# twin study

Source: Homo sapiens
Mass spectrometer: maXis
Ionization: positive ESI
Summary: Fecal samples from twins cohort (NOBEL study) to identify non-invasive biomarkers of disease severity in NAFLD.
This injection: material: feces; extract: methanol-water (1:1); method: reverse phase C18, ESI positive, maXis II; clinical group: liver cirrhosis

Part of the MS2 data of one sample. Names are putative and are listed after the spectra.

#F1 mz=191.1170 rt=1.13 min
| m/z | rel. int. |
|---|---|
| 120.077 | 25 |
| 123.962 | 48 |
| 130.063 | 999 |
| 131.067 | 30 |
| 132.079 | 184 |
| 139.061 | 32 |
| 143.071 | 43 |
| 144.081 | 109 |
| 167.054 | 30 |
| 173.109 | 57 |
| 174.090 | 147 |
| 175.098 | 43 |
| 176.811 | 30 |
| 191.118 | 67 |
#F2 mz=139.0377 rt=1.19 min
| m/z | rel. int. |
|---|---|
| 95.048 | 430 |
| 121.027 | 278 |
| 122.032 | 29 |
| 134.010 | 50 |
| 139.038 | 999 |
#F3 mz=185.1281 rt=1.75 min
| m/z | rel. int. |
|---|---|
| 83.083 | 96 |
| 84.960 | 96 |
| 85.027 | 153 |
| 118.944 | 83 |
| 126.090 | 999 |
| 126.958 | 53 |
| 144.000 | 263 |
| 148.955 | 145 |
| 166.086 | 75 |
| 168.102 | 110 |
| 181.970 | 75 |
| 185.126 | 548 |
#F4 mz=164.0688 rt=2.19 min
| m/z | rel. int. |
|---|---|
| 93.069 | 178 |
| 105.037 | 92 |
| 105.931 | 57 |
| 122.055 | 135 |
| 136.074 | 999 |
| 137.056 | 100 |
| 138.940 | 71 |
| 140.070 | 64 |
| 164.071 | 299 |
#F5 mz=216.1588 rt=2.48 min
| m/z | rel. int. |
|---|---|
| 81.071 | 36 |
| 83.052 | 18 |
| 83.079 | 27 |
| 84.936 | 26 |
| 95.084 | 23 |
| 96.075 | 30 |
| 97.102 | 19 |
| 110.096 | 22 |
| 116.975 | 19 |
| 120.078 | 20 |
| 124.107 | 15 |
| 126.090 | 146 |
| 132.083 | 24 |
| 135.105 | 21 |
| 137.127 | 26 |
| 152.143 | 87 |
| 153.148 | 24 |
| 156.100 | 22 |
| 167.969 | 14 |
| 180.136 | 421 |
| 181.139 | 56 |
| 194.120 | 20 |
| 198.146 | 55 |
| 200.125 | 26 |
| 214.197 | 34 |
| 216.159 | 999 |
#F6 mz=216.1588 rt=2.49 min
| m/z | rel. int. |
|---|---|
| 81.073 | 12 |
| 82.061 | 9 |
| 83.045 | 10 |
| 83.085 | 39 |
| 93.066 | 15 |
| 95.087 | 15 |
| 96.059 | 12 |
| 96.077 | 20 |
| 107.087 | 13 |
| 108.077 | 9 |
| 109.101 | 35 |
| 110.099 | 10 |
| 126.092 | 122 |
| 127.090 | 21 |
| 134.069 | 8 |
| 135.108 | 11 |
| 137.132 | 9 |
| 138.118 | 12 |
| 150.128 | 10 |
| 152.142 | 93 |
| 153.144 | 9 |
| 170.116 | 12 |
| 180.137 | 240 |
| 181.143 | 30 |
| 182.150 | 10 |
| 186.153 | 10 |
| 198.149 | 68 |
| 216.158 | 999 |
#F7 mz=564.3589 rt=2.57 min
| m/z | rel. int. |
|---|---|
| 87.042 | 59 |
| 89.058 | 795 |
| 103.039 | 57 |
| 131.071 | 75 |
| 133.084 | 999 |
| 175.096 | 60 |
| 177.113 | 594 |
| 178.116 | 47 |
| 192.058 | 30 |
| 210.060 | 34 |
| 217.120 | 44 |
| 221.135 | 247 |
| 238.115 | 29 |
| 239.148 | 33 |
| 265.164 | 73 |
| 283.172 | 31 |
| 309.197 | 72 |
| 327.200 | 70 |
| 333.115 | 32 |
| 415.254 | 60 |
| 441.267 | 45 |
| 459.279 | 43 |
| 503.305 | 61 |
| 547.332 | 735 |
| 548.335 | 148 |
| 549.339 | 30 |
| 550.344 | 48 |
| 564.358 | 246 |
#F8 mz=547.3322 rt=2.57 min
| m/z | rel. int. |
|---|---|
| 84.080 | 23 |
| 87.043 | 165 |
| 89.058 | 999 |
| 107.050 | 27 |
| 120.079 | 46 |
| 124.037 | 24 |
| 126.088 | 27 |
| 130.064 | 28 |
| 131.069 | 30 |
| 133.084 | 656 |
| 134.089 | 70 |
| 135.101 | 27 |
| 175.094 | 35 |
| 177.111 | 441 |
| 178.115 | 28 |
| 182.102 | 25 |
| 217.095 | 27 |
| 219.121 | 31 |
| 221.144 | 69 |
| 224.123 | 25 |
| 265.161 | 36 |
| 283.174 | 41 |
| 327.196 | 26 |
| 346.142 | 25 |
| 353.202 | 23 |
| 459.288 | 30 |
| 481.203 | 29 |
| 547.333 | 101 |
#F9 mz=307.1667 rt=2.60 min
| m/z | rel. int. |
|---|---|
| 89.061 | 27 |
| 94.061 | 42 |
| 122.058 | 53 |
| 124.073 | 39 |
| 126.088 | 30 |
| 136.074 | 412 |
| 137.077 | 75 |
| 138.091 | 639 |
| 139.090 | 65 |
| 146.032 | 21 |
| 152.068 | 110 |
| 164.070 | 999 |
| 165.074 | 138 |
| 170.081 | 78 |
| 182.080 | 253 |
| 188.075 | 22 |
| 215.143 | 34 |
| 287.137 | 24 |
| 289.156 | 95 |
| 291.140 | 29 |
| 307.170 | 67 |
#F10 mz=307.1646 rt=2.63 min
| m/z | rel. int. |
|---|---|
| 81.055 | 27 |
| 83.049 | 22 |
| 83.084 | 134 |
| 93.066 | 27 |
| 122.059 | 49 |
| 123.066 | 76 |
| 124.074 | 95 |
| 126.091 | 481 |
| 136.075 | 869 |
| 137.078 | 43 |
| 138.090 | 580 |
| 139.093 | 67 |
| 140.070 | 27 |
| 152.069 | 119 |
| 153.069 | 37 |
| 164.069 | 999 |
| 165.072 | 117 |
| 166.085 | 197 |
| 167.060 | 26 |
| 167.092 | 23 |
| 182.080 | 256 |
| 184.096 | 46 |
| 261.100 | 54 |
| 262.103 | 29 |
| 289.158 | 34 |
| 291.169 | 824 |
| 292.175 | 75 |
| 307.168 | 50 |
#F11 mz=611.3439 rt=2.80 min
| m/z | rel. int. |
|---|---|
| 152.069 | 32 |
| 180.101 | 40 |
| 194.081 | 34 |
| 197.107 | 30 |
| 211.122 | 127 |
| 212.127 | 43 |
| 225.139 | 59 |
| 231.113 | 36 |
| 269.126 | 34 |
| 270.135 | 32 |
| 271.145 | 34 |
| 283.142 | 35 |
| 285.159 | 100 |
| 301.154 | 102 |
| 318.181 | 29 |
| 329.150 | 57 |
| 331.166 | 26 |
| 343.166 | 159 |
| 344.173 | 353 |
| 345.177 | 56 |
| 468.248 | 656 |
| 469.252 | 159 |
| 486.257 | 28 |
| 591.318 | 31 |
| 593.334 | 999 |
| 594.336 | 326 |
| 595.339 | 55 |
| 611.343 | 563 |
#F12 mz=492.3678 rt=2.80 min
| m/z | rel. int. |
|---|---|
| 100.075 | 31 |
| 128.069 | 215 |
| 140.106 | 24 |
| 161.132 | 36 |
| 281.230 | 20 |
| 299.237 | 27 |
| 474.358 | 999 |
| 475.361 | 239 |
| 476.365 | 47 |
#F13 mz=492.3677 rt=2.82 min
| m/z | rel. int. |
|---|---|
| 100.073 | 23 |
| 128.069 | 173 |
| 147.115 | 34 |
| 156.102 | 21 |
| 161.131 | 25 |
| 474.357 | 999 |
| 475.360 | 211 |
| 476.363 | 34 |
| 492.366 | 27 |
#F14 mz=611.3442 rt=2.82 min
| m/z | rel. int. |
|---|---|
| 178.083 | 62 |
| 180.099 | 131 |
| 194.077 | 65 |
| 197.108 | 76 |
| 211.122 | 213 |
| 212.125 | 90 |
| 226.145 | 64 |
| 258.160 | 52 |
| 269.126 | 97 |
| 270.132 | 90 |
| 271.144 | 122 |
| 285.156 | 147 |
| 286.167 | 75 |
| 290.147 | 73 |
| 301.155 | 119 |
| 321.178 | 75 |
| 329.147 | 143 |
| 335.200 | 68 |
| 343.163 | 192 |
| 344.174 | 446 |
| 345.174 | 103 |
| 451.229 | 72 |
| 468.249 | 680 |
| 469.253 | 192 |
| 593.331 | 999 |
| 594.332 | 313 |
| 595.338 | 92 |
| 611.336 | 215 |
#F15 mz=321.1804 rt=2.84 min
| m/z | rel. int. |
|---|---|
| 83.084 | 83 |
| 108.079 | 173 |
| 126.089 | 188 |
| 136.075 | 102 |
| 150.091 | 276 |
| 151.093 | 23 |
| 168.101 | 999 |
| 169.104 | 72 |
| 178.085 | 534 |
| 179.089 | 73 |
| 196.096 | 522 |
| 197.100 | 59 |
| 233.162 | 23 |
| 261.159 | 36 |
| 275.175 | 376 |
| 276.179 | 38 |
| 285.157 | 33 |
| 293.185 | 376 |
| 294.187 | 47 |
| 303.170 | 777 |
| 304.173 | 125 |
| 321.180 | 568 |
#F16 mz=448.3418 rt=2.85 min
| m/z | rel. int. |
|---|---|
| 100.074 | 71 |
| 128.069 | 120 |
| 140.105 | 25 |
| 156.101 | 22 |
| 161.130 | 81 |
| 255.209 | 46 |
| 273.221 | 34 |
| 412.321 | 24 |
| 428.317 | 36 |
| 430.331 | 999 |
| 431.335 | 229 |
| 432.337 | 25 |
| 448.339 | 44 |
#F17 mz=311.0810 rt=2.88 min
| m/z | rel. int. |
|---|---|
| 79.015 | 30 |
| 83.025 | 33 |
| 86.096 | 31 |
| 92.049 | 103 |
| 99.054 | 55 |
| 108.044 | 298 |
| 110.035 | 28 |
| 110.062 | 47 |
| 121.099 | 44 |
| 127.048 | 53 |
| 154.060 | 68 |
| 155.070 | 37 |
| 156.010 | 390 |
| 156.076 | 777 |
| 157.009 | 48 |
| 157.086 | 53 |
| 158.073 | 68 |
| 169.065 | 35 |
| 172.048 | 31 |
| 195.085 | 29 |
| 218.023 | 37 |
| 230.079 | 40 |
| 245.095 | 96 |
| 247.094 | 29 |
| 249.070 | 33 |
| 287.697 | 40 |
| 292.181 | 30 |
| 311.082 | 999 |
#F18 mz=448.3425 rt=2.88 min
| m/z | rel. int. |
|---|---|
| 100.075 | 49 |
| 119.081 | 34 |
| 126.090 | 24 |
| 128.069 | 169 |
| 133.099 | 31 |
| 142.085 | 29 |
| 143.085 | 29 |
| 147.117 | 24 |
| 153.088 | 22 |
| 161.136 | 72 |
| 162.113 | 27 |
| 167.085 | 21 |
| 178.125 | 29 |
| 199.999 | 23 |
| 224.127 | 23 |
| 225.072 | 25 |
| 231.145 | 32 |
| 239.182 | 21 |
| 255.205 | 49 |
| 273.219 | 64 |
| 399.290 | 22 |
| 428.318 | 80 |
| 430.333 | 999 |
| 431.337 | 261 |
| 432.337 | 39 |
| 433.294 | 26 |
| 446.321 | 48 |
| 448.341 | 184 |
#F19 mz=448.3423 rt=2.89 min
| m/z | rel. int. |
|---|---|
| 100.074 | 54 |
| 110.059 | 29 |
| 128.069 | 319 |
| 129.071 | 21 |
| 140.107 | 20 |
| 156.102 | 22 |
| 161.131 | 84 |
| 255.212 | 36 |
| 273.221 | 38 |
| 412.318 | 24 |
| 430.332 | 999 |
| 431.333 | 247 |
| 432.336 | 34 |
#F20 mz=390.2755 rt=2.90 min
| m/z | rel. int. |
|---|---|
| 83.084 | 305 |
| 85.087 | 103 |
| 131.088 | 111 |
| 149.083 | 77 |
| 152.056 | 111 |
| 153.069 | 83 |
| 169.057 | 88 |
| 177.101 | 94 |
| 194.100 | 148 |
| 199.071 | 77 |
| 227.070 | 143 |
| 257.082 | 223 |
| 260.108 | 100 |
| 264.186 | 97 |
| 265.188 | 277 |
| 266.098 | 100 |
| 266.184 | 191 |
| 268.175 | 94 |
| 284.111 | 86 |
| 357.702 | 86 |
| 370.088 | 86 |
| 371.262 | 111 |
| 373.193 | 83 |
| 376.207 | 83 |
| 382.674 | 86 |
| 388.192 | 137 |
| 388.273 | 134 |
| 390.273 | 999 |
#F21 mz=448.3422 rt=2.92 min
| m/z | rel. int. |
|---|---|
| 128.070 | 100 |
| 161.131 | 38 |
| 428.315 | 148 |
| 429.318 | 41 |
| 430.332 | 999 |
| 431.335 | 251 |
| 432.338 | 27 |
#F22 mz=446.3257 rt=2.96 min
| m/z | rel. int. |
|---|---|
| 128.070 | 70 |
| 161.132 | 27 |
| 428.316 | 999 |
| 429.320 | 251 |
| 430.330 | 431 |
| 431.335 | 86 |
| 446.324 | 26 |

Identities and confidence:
F1 (191.1170): Tentative composition C11H15N2O+. Likely class: Indoles and derivatives. Estimated probability 0.68.
Peak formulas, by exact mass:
  130.063: C9H8N+ (loss of C2H7NO)
  132.079: C9H10N+ (loss of C2H5NO)
  144.081: C10H10N+ (loss of CH5NO)
  174.090: C11H12NO+ (loss of NH3)
  191.118: precursor
F2 (139.0377): Likely formula C7H6O3 ([M+H]+, ion C7H7O3+). Estimated probability 0.97.
Peak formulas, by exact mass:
  95.048: C6H7O+ (loss of CO2)
  121.027: C7H5O2+ (loss of H2O)
  139.038: precursor
F3 (185.1281): Likely formula C9H16N2O2 ([M+H]+, ion C9H17N2O2+).
Peak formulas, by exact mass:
  85.027: C4H5O2+
  126.090: C7H12NO+ (loss of C2H5NO)
  168.102: C9H14NO2+ (loss of NH3)
  185.126: precursor
F4 (164.0688): Ion formula C9H10NO2+; adduct and structure open. Estimated probability 0.99.
Peak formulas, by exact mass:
  93.069: C7H9+ (loss of C2HNO2)
  136.074: C8H10NO+ (loss of CO)
  164.071: precursor
F5 (216.1588): Ion formula C11H22NO3+; adduct and structure open.
Peak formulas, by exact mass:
  95.084: C7H11+
  110.096: C7H12N+
  126.090: C7H12NO+ (loss of C4H10O2)
  152.143: C10H18N+ (loss of CH2O2 + H2O)
  156.100: C8H14NO2+ (loss of C3H8O)
  180.136: C11H18NO+ (loss of 2 H2O)
  198.146: C11H20NO2+ (loss of H2O)
  200.125: C10H18NO3+ (loss of CH4)
  216.159: precursor
F6 (216.1588): Ion formula C11H22NO3+; adduct and structure open.
Peak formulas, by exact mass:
  83.085: C6H11+
  109.101: C8H13+
  126.092: C7H12NO+ (loss of C4H10O2)
  152.142: C10H18N+ (loss of CH2O2 + H2O)
  170.116: C9H16NO2+ (loss of C2H6O)
  180.137: C11H18NO+ (loss of 2 H2O)
  198.149: C11H20NO2+ (loss of H2O)
  216.158: precursor
F7 (564.3589): Ion formula C24H54NO13+; adduct and structure open. Likely class: Organooxygen compounds. Estimated probability 1.00.
Peak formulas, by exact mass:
  103.039: C4H7O3+
  133.084: C6H13O3+
  175.096: C8H15O4+
  217.120: C14H17O2+
  221.135: C10H21O5+
  265.164: C12H25O6+
  327.200: C14H31O8+
  459.279: C20H43O11+
  503.305: C22H47O12+ (loss of C2H7NO)
  547.332: C24H51O13+ (loss of NH3)
  564.358: precursor
F8 (547.3322): Ion formula C24H51O13+; adduct and structure open. Likely class: Organooxygen compounds. Estimated probability 0.99.
Peak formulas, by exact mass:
  87.043: C4H7O2+
  89.058: C4H9O2+
  133.084: C6H13O3+
  177.111: C8H17O4+
  283.174: C12H27O7+
  547.333: precursor
F9 (307.1667): Ion formula C16H23N2O4+; adduct and structure open. Estimated probability 0.99.
Peak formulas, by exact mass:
  136.074: C8H10NO+
  138.091: C8H12NO+
  164.070: C9H10NO2+
  170.081: C8H12NO3+
  182.080: C9H12NO3+
F10 (307.1646): Ion formula C16H23N2O4+; adduct and structure open.
Peak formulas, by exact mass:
  83.084: C6H11+
  122.059: C7H8NO+
  124.074: C7H10NO+
  126.091: C7H12NO+
  136.075: C8H10NO+
  138.090: C8H12NO+
  152.069: C8H10NO2+
  164.069: C9H10NO2+
  166.085: C9H12NO2+
  182.080: C9H12NO3+
  184.096: C9H14NO3+
F11 (611.3439): Likely formula C33H46N4O7 ([M+H]+, ion C33H47N4O7+). Likely class: Tetrapyrroles and derivatives. Estimated probability 0.97.
Peak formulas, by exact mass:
  211.122: C14H15N2+
  285.159: C17H21N2O2+
  344.173: C22H22N3O+
  593.334: C33H45N4O6+ (loss of H2O)
  611.343: precursor
F12 (492.3678): Likely formula C29H49NO5 ([M+H]+, ion C29H50NO5+). Likely class: Steroids and steroid derivatives. Estimated probability 0.91.
Peak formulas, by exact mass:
  128.069: C6H10NO2+
  474.358: C29H48NO4+ (loss of H2O)
F13 (492.3677): Likely formula C29H49NO5 ([M+H]+, ion C29H50NO5+). Likely class: Steroids and steroid derivatives.
Peak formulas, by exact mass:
  128.069: C6H10NO2+
  474.357: C29H48NO4+ (loss of H2O)
  492.366: precursor
F14 (611.3442): Likely formula C33H46N4O7 ([M+H]+, ion C33H47N4O7+). Likely class: Tetrapyrroles and derivatives. Estimated probability 0.95.
Peak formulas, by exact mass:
  194.077: C5H12N3O5+
  197.108: C13H13N2+
  211.122: C14H15N2+
  258.160: C15H20N3O+
  269.126: C16H17N2O2+
  270.132: C13H20NO5+
  271.144: C16H19N2O2+
  290.147: C15H20N3O3+
  329.147: C18H21N2O4+
  335.200: C23H27O2+
  343.163: C19H23N2O4+
  344.174: C22H22N3O+
  345.174: C14H25N4O6+
  593.331: C33H45N4O6+ (loss of H2O)
  611.336: precursor
F15 (321.1804): Ion formula C17H25N2O4+; adduct and structure open.
Peak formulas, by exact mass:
  83.084: C6H11+
  108.079: C7H10N+
  126.089: C7H12NO+
  136.075: C8H10NO+
  150.091: C9H12NO+
  168.101: C9H14NO2+
  178.085: C10H12NO2+
  196.096: C10H14NO3+
  275.175: C16H23N2O2+ (loss of CH2O2)
  293.185: C16H25N2O3+ (loss of CO)
  303.170: C17H23N2O3+ (loss of H2O)
  321.180: precursor
F16 (448.3418): Ion formula C27H46NO4+; adduct and structure open. Likely class: Steroids and steroid derivatives.
Peak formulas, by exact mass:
  100.074: C5H10NO+
  128.069: C6H10NO2+
  161.130: C12H17+
  255.209: C19H27+
  430.331: C27H44NO3+ (loss of H2O)
F17 (311.0810): Tentative: Sulfadimethoxine (C12H14N4O4S, [M+H]+), COc1cc(NS(=O)(=O)c2ccc(N)cc2)nc(OC)n1, or a close isomer. The spectrum does not separate it from Sulfadoxine (COc1ncnc(NS(=O)(=O)c2ccc(N)cc2)c1OC). Class: Benzenoids > Benzene and substituted derivatives.
Peak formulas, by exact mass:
  92.049: C6H6N+
  108.044: C6H6NO+
  154.060: C6H8N3O2+
  155.070: C8H11O3+
  156.010: C6H6NO2S+
  156.076: C6H10N3O2+
  218.023: C6H8N3O4S+ (loss of C6H7N)
  311.082: precursor
F18 (448.3425): Ion formula C27H46NO4+; adduct and structure open. Likely class: Steroids and steroid derivatives.
Peak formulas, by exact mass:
  100.075: C5H10NO+
  128.069: C6H10NO2+
  273.219: C19H29O+
  430.333: C27H44NO3+ (loss of H2O)
  448.341: precursor
F19 (448.3423): Ion formula C27H46NO4+; adduct and structure open. Likely class: Steroids and steroid derivatives.
Peak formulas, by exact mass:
  100.074: C5H10NO+
  128.069: C6H10NO2+
  161.131: C12H17+
  430.332: C27H44NO3+ (loss of H2O)
F20 (390.2755): No annotation.
F21 (448.3422): Ion formula C27H46NO4+; adduct and structure open. Likely class: Steroids and steroid derivatives. Estimated probability 1.00.
Peak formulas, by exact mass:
  128.070: C6H10NO2+
  430.332: C27H44NO3+ (loss of H2O)
F22 (446.3257): Ion formula C27H44NO4+; adduct and structure open. Likely class: Steroids and steroid derivatives. Estimated probability 0.99.
Peak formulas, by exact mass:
  128.070: C6H10NO2+
  428.316: C27H42NO3+ (loss of H2O)
  446.324: precursor
